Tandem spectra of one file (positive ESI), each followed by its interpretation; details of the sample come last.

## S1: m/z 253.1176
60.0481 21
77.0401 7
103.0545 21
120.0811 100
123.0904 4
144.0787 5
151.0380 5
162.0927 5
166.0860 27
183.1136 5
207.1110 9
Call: Ion formula C12H17N2O4+; adduct and structure open. Class: Carboxylic acids and derivatives. RT = 161 s.
Peak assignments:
  103.0545 = C8H7+
  120.0811 = C8H10N+
  151.0380 = C8H7O3+
  166.0860 = C9H12NO2+
  183.1136 = C9H15N2O2+

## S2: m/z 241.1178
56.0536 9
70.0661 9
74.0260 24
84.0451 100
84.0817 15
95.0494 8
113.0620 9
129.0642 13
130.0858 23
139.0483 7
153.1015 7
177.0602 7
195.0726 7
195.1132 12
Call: Ion formula C11H17N2O4+; adduct and structure open. RT = 182 s.
Peak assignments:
  70.0661 = C4H8N+
  84.0451 = C4H6NO+
  84.0817 = C5H10N+
  95.0494 = C6H7O+
  130.0858 = C6H12NO2+
  153.1015 = C8H13N2O+
  195.1132 = C10H15N2O2+

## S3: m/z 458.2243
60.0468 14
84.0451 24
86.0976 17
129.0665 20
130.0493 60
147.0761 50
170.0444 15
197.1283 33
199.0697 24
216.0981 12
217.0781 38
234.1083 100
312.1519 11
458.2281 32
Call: Likely formula C19H31N5O8 ([M+H]+, ion C19H32N5O8+). Class: Polypeptides. RT = 159 s.
Peak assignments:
  84.0451 = C4H6NO+
  86.0976 = C5H12N+
  129.0665 = C5H9N2O2+
  130.0493 = C5H8NO3+
  147.0761 = C5H11N2O3+
  170.0444 = C7H8NO4+
  197.1283 = C10H17N2O2+
  216.0981 = C8H14N3O4+
  234.1083 = C8H16N3O5+
  312.1519 = C9H22N5O7+
  458.2281 = C19H32N5O8+ (precursor)

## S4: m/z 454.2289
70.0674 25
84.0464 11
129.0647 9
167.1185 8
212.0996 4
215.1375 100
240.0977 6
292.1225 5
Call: Likely formula C20H31N5O7 ([M+H]+, ion C20H32N5O7+). RT = 177 s.
Peak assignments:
  167.1185 = C9H15N2O+
  240.0977 = C10H14N3O4+
Possible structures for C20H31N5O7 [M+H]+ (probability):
  CC(C)C(NC(=O)C1CCCN1C(=O)C(CCC(N)=O)NC(=O)C1CCC(=O)N1)C(=O)O (in silico), p=0.14
  other, p=0.86

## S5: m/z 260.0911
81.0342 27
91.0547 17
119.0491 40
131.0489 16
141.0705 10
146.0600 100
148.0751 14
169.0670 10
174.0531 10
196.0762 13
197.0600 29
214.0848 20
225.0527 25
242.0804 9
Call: Likely formula C14H13NO4 ([M+H]+, ion C14H14NO4+). RT = 188 s.
Peak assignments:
  81.0342 = C5H5O+
  91.0547 = C7H7+
  119.0491 = C8H7O+
  131.0489 = C9H7O+
  141.0705 = C11H9+
  146.0600 = C9H8NO+
  148.0751 = C9H10NO+
  196.0762 = C13H10NO+
  197.0600 = C13H9O2+
  214.0848 = C13H12NO2+
  242.0804 = C14H12NO3+

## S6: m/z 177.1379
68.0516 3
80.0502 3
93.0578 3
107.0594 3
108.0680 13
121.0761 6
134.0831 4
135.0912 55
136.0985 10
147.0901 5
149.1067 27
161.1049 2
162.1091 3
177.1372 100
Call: Likely formula C11H16N2 ([M+H]+, ion C11H17N2+). RT = 176 s.
Peak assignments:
  80.0502 = C5H6N+
  107.0594 = C6H7N2+
  108.0680 = C6H8N2+•
  121.0761 = C7H9N2+
  135.0912 = C8H11N2+
  136.0985 = C8H12N2+•
  149.1067 = C9H13N2+
  177.1372 = C11H17N2+ (precursor)
Possible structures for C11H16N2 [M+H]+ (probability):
  1,2,3,4,6,7,8,9-octahydropyrido[1,2-a]benzimidazole, C1CCc2c(nc3n2CCCC3)C1, p=0.16
  other, p=0.84

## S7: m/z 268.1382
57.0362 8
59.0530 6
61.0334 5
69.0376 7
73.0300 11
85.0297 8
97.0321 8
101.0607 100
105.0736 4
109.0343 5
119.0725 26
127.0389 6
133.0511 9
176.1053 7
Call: Ion formula C10H22NO7+; adduct and structure open. RT = 165 s.
Peak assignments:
  101.0607 = C5H9O2+
  127.0389 = C6H7O3+

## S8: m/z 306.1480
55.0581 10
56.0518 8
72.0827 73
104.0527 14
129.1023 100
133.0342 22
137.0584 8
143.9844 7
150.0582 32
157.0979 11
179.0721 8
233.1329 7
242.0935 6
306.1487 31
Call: Likely formula C12H23N3O4S ([M+H]+, ion C12H24N3O4S+). Class: Carboxylic acids and derivatives. RT = 173 s.
Peak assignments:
  104.0527 = C4H10NS+
  129.1023 = C6H13N2O+
  150.0582 = C5H12NO2S+
  157.0979 = C7H13N2O2+
  233.1329 = C10H21N2O2S+
  306.1487 = C12H24N3O4S+ (precursor)
Possible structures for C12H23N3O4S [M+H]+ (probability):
  Val-Gly-Met, CSCCC(NC(=O)CNC(=O)C(N)C(C)C)C(=O)O, p=0.23
  Gly-Val-Met, CSCCC(NC(=O)C(NC(=O)CN)C(C)C)C(=O)O, p=0.10
  other, p=0.67

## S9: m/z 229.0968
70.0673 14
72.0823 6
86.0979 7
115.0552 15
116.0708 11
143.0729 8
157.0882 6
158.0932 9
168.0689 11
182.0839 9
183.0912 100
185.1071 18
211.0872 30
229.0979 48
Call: Ion formula C13H13N2O2+; adduct and structure open. RT = 179 s.
Peak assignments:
  115.0552 = C9H7+
  168.0689 = C11H8N2+•
  183.0912 = C12H11N2+
  185.1071 = C12H13N2+
  211.0872 = C13H11N2O+
  229.0979 = C13H13N2O2+ (precursor)

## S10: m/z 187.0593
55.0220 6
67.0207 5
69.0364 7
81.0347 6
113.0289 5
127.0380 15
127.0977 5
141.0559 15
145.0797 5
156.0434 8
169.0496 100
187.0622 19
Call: Likely formula C8H10O5 ([M+H]+, ion C8H11O5+). RT = 167 s.
Peak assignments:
  81.0347 = C5H5O+
  127.0380 = C6H7O3+
  141.0559 = C7H9O3+
  169.0496 = C8H9O4+
  187.0622 = C8H11O5+ (precursor)

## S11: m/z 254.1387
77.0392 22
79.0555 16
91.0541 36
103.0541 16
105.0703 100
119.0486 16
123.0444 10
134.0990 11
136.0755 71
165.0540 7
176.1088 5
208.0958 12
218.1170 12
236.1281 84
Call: Likely formula C13H19NO4 ([M+H]+, ion C13H20NO4+). RT = 184 s.
Peak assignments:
  77.0392 = C6H5+
  91.0541 = C7H7+
  103.0541 = C8H7+
  105.0703 = C8H9+
  119.0486 = C8H7O+
  123.0444 = C7H7O2+
  136.0755 = C8H10NO+
  165.0540 = C9H9O3+
  208.0958 = C11H14NO3+
  218.1170 = C13H16NO2+
  236.1281 = C13H18NO3+

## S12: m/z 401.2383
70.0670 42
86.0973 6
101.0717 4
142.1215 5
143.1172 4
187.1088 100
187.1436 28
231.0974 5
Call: Likely formula C18H32N4O6 ([M+H]+, ion C18H33N4O6+). RT = 193 s.
Peak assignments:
  86.0973 = C5H12N+
  101.0717 = C4H9N2O+
  143.1172 = C7H15N2O+
  187.1088 = C8H15N2O3+
  187.1436 = C9H19N2O2+
  231.0974 = C9H15N2O5+
Possible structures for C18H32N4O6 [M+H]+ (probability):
  CCC(C)C(NC(=O)C(N)C(C)O)C(=O)N1CCCC1C(=O)NC(C)C(=O)O (in silico), p=0.08
  CC(C)CC(NC(=O)C(N)C(C)O)C(=O)N1CCCC1C(=O)NC(C)C(=O)O (in silico), p=0.06
  other, p=0.86

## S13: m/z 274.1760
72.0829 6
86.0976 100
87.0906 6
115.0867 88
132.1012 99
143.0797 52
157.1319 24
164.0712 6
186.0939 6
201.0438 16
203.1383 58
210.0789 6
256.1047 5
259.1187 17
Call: Likely formula C12H23N3O4 ([M+H]+, ion C12H24N3O4+). RT = 186 s.
Peak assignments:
  86.0976 = C5H12N+
  87.0906 = C4H11N2+
  115.0867 = C5H11N2O+
  132.1012 = C6H14NO2+
  164.0712 = C9H10NO2+
  203.1383 = C9H19N2O3+
Possible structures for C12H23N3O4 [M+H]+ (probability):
  Ala-Ala-Leu, CC(C)CC(NC(=O)C(C)NC(=O)C(C)N)C(=O)O, p=0.19
  Ala-Ala-Ile, CCC(C)C(NC(=O)C(C)NC(=O)C(C)N)C(=O)O, p=0.14
  other, p=0.67

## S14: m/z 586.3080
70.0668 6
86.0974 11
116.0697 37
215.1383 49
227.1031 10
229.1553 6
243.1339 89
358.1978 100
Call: Likely formula C26H43N5O10 ([M+H]+, ion C26H44N5O10+). RT = 170 s.
Peak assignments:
  86.0974 = C5H12N+
  116.0697 = C5H10NO2+
  215.1383 = C10H19N2O3+
  227.1031 = C10H15N2O4+
  229.1553 = C11H21N2O3+
  243.1339 = C11H19N2O4+
  358.1978 = C16H28N3O6+

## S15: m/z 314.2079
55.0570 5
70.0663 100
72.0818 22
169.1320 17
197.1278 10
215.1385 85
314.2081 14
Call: Likely formula C15H27N3O4 ([M+H]+, ion C15H28N3O4+). RT = 180 s.
Peak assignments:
  70.0663 = C4H8N+
  72.0818 = C4H10N+
  197.1278 = C10H17N2O2+
  215.1385 = C10H19N2O3+
  314.2081 = C15H28N3O4+ (precursor)
Possible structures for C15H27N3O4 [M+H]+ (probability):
  Val-Pro-Val, CC(C)C(N)C(=O)N1CCCC1C(=O)NC(C(=O)O)C(C)C, p=0.22
  Pro-Val-Val, CC(C)C(NC(=O)C(NC(=O)C1CCCN1)C(C)C)C(=O)O, p=0.08
  Val-Val-Pro, CC(C)C(N)C(=O)NC(C(=O)N1CCCC1C(=O)O)C(C)C, p=0.06
  other, p=0.64

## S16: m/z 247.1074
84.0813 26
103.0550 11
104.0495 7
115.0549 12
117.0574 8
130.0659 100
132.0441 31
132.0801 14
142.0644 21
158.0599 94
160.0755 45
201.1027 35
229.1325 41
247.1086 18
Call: Ion formula C13H15N2O3+; adduct and structure open. RT = 170 s.
Peak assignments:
  84.0813 = C5H10N+
  103.0550 = C8H7+
  104.0495 = C7H6N+
  115.0549 = C9H7+
  130.0659 = C9H8N+
  132.0441 = C8H6NO+
  132.0801 = C9H10N+
  142.0644 = C10H8N+
  158.0599 = C10H8NO+
  160.0755 = C10H10NO+
  201.1027 = C12H13N2O+
  247.1086 = C13H15N2O3+ (precursor)

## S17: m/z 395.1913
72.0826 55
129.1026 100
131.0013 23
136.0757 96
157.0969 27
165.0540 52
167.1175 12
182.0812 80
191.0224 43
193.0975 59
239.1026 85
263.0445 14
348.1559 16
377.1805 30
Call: Likely formula C18H26N4O6 ([M+H]+, ion C18H27N4O6+). RT = 176 s.
Peak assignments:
  129.1026 = C6H13N2O+
  136.0757 = C8H10NO+
  157.0969 = C7H13N2O2+
  165.0540 = C9H9O3+
  167.1175 = C9H15N2O+
  182.0812 = C9H12NO3+
  191.0224 = C9H5NO4+•
  193.0975 = C10H13N2O2+
  239.1026 = C11H15N2O4+
  263.0445 = C12H9NO6+•
  348.1559 = C17H22N3O5+
  377.1805 = C18H25N4O5+
Possible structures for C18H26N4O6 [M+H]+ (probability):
  CC(C)C(NC(=O)CN)C(=O)NCC(=O)NC(Cc1ccc(O)cc1)C(=O)O (in silico), p=0.14
  other, p=0.86

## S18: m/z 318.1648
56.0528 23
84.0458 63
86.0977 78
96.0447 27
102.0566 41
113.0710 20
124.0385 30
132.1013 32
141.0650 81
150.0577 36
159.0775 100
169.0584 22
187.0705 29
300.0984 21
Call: Likely formula C13H23N3O6 ([M+H]+, ion C13H24N3O6+). RT = 165 s.
Peak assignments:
  86.0977 = C5H12N+
  96.0447 = C5H6NO+
  113.0710 = C5H9N2O+
  124.0385 = C6H6NO2+
  132.1013 = C6H14NO2+
  141.0650 = C6H9N2O2+
  159.0775 = C6H11N2O3+
  187.0705 = C7H11N2O4+
Possible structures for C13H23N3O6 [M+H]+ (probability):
  Gly-Glu-Leu, CC(C)CC(NC(=O)C(CCC(=O)O)NC(=O)CN)C(=O)O, p=0.11
  Gly-Glu-Ile, CCC(C)C(NC(=O)C(CCC(=O)O)NC(=O)CN)C(=O)O, p=0.08
  other, p=0.81

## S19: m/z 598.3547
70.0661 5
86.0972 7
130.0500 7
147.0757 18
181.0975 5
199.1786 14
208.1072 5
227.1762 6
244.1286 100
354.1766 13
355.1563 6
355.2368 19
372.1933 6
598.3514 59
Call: Likely formula C27H47N7O8 ([M+H]+, ion C27H48N7O8+). RT = 182 s.
Peak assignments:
  70.0661 = C4H8N+
  86.0972 = C5H12N+
  130.0500 = C5H8NO3+
  147.0757 = C5H11N2O3+
  181.0975 = C9H13N2O2+
  208.1072 = C10H14N3O2+
  227.1762 = C12H23N2O2+
  244.1286 = C10H18N3O4+
  354.1766 = C15H24N5O5+
  355.1563 = C10H23N6O8+
  598.3514 = C27H48N7O8+ (precursor)

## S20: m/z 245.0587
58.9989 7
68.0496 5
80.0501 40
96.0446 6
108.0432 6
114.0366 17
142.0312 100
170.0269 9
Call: Likely formula C9H12N2O4S ([M+H]+, ion C9H13N2O4S+). Class: Carboxylic acids and derivatives. RT = 177 s.
Peak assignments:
  68.0496 = C4H6N+
  80.0501 = C5H6N+
  96.0446 = C5H6NO+
  108.0432 = C6H6NO+
  114.0366 = C5H8NS+
  142.0312 = C6H8NOS+
  170.0269 = C7H8NO2S+
Possible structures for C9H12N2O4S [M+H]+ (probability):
  O=C(O)CNC(=O)C1CSC2CCC(=O)N21 (in silico), p=0.10
  O=C(O)CNC(=O)C12CCC(=O)N1CCS2 (in silico), p=0.05
  other, p=0.85

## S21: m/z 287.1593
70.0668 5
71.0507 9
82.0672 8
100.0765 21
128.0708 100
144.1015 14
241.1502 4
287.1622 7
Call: Likely formula C13H22N2O5 ([M+H]+, ion C13H23N2O5+). RT = 174 s.
Peak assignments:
  100.0765 = C5H10NO+
  128.0708 = C6H10NO2+
  144.1015 = C7H14NO2+
  287.1622 = C13H23N2O5+ (precursor)

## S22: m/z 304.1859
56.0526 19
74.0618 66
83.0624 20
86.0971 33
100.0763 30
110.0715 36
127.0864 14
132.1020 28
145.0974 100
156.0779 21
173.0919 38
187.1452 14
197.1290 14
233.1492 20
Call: Likely formula C13H25N3O5 ([M+H]+, ion C13H26N3O5+). RT = 188 s.
Peak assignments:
  86.0971 = C5H12N+
  100.0763 = C5H10NO+
  110.0715 = C5H8N3+
  127.0864 = C6H11N2O+
  132.1020 = C6H14NO2+
  145.0974 = C6H13N2O2+
  173.0919 = C7H13N2O3+
  187.1452 = C9H19N2O2+
  197.1290 = C10H17N2O2+
  233.1492 = C10H21N2O4+

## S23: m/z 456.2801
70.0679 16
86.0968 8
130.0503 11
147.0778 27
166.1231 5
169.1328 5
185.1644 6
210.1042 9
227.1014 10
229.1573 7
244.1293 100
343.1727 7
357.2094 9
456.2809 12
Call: Likely formula C21H37N5O6 ([M+H]+, ion C21H38N5O6+). RT = 168 s.
Peak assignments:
  86.0968 = C5H12N+
  130.0503 = C5H8NO3+
  166.1231 = C10H16NO+
  169.1328 = C9H17N2O+
  185.1644 = C10H21N2O+
  244.1293 = C10H18N3O4+
  456.2809 = C21H38N5O6+ (precursor)
Possible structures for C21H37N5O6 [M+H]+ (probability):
  CC(C)CC(N)C(=O)NC(C(=O)N1CCCC1C(=O)NC(CCC(N)=O)C(=O)O)C(C)C (in silico), p=0.07
  CCC(C)C(N)C(=O)NC(C(=O)N1CCCC1C(=O)NC(CCC(N)=O)C(=O)O)C(C)C (in silico), p=0.04
  other, p=0.89

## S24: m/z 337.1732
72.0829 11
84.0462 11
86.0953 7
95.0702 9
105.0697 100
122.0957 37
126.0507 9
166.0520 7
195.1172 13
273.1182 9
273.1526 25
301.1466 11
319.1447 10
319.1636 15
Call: Ion formula C15H26N2NaO5+; adduct and structure open. This ion alone may not settle the call. RT = 164 s.
Peak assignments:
  86.0953 = C5H12N+
  105.0697 = C8H9+
  122.0957 = C8H12N+
  319.1636 = C15H24N2NaO4+

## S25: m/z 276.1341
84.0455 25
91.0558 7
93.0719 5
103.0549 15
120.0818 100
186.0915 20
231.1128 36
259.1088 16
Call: Ion formula C14H18N3O3+; adduct and structure open. RT = 185 s.
Peak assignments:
  84.0455 = C4H6NO+
  103.0549 = C8H7+
  120.0818 = C8H10N+
  186.0915 = C12H12NO+
  231.1128 = C13H15N2O2+
  259.1088 = C14H15N2O3+
Possible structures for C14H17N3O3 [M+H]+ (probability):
  Cyclo(S-Phe-S-Gln), NC(=O)CCC1NC(=O)C(Cc2ccccc2)NC1=O, p=0.30
  other, p=0.70

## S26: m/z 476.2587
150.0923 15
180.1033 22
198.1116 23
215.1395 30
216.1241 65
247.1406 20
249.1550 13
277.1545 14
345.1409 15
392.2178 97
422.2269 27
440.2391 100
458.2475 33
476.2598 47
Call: Likely formula C21H37N3O9 ([M+H]+, ion C21H38N3O9+). Class: Carboxylic acids and derivatives. RT = 175 s.
Peak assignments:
  150.0923 = C9H12NO+
  180.1033 = C10H14NO2+
  198.1116 = C10H16NO3+
  215.1395 = C10H19N2O3+
  216.1241 = C10H18NO4+
  345.1409 = C15H23NO8+•
  392.2178 = C20H30N3O5+
  422.2269 = C21H32N3O6+
  440.2391 = C21H34N3O7+
  458.2475 = C21H36N3O8+
  476.2598 = C21H38N3O9+ (precursor)

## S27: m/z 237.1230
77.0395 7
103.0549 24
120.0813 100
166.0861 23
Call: Likely formula C12H16N2O3 ([M+H]+, ion C12H17N2O3+). RT = 188 s.
Peak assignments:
  77.0395 = C6H5+
  103.0549 = C8H7+
  120.0813 = C8H10N+
  166.0861 = C9H12NO2+
Possible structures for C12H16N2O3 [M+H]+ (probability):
  2-(ethylcarbamoylamino)-3-phenylpropanoic acid, CCNC(=O)NC(Cc1ccccc1)C(=O)O, p=0.14
  Ala-phe, CC(N)C(=O)NC(Cc1ccccc1)C(=O)O, p=0.11
  beta-Ala-Phe, NCCC(=O)NC(Cc1ccccc1)C(=O)O, p=0.05
  other, p=0.70

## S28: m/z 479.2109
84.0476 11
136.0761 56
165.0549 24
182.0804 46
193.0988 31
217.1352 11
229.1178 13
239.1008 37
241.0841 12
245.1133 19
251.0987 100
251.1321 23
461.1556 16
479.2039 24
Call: Ion formula C20H32N4NaO8+; adduct and structure open. This ion alone may not settle the call. RT = 170 s.
Peak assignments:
  136.0761 = C8H10NO+
  165.0549 = C9H9O3+
  182.0804 = C9H12NO3+
  217.1352 = C13H17N2O+
  229.1178 = C10H17N2O4+
  239.1008 = C9H16N2NaO4+
  241.0841 = C13H14NaO3+
  251.1321 = C17H17NO+•

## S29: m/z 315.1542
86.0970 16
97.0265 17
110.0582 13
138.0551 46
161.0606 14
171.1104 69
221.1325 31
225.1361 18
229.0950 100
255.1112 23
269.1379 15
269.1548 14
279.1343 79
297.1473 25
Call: Ion formula C14H23N2O6+; adduct and structure open. This ion alone may not settle the call. RT = 191 s.
Peak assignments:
  86.0970 = C5H12N+
  138.0551 = C7H8NO2+
  161.0606 = C10H9O2+
  225.1361 = C12H19NO3+•
  229.0950 = C10H15NO5+•
  255.1112 = C12H17NO5+•
  279.1343 = C14H19N2O4+

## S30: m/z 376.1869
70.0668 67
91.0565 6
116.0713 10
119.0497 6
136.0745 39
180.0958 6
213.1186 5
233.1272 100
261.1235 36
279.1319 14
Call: Likely formula C19H25N3O5 ([M+H]+, ion C19H26N3O5+). RT = 159 s.
Peak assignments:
  116.0713 = C5H10NO2+
  119.0497 = C8H7O+
  136.0745 = C8H10NO+
  233.1272 = C13H17N2O2+
  261.1235 = C14H17N2O3+
  279.1319 = C14H19N2O4+
Possible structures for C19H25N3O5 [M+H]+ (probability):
  Pro-Tyr-Pro, O=C(NC(Cc1ccc(O)cc1)C(=O)N1CCCC1C(=O)O)C1CCCN1, p=0.46
  Tyr-Pro-Pro, NC(Cc1ccc(O)cc1)C(=O)N1CCCC1C(=O)N1CCCC1C(=O)O, p=0.06
  other, p=0.48

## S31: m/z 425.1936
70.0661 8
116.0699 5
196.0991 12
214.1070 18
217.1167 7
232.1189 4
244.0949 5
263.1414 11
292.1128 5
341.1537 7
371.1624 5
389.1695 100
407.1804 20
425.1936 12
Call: Likely formula C20H28N2O8 ([M+H]+, ion C20H29N2O8+). RT = 190 s.
Peak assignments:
  70.0661 = C4H8N+
  116.0699 = C5H10NO2+
  196.0991 = C13H12N2+•
  214.1070 = C10H16NO4+
  217.1167 = C9H17N2O4+
  232.1189 = C10H18NO5+
  263.1414 = C19H19O+
  371.1624 = C20H23N2O5+
  389.1695 = C20H25N2O6+
  407.1804 = C20H27N2O7+
  425.1936 = C20H29N2O8+ (precursor)
Possible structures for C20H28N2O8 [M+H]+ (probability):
  O=C(O)C(Cc1ccccc1)NC(=O)C1CCCN1CC(=O)C(O)C(O)C(O)CO (in silico), p=0.10
  O=C(O)C(Cc1ccccc1)NC(=O)C1CCCN1CC1(O)OC(CO)C(O)C1O (in silico), p=0.09
  other, p=0.81

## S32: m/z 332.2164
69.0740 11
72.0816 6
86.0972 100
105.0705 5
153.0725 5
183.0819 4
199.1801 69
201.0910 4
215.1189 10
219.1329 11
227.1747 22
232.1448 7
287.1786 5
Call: Likely formula C15H29N3O5 ([M+H]+, ion C15H30N3O5+). RT = 166 s.
Peak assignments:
  72.0816 = C4H10N+
  86.0972 = C5H12N+
  105.0705 = C8H9+
  199.1801 = C11H23N2O+
  215.1189 = C13H15N2O+
  219.1329 = C9H19N2O4+
  227.1747 = C12H23N2O2+
  232.1448 = C13H18N3O+

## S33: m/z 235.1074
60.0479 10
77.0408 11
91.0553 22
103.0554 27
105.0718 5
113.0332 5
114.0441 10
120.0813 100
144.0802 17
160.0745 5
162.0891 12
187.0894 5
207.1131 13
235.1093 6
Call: Likely formula C12H14N2O3 ([M+H]+, ion C12H15N2O3+). Class: Carboxylic acids and derivatives. RT = 193 s.
Peak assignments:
  91.0553 = C7H7+
  103.0554 = C8H7+
  120.0813 = C8H10N+
  144.0802 = C10H10N+
  207.1131 = C11H15N2O2+
  235.1093 = C12H15N2O3+ (precursor)
Possible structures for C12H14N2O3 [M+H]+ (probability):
  CYCLO(-PHE-SER), O=C1NC(Cc2ccccc2)C(=O)NC1CO, p=0.43
  6-benzyl-3-hydroxy-3-methylpiperazine-2,5-dione, CC1(O)NC(=O)C(Cc2ccccc2)NC1=O, p=0.06
  NC(CO)C1=NC(Cc2ccccc2)C(=O)O1 (in silico), p=0.03
  other, p=0.48

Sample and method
Source given for the study: vinegar
Acquired on: Agilent 5977B,  TripleTOF5600
Sample: material: commercial vinegar
Title: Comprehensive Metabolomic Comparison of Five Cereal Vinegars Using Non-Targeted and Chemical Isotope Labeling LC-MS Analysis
